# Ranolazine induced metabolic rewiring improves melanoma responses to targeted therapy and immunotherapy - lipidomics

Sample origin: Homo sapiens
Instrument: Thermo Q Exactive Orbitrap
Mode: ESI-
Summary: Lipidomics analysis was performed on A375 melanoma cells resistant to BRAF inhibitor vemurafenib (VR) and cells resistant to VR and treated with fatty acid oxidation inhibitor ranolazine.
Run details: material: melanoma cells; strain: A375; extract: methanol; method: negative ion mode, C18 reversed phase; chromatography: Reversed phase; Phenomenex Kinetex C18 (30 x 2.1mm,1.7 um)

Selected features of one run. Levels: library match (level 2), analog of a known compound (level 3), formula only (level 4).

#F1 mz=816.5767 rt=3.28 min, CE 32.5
59.012 19
78.957 12
87.997 2
92.100 10
152.995 7 C3H6O5P-
153.113 3
168.042 10 C4H11NO4P-
183.030 2
224.068 5 C7H15NO5P-
253.217 97 C16H29O2-
255.233 41 C16H31O2-
279.233 77 C18H31O2-
281.249 100 C18H33O2-
311.296 8
742.546 8
Result: Ion C44H83NO10P-, likely [M+CH3COO]- of C42H80NO8P; structure open. Likely class: Glycerophospholipids. Estimated probability 0.98.

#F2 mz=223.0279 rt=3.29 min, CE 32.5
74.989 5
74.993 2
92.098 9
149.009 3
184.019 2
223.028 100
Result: Unknown.

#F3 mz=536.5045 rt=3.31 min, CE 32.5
59.012 5
61.987 9
75.880 6
92.097 11
92.103 16
149.883 5
237.222 59 C16H29O-
244.969 5
254.248 20 C16H32NO-
255.232 12 C16H31O2-
262.850 6
263.239 17
266.250 7
280.264 100 C18H34NO-
296.258 10
488.486 9
506.491 8
536.507 35 C34H66NO3- (precursor)
Result: C34H67NO3, seen as [M-H]-: Cer 34:1;O2.
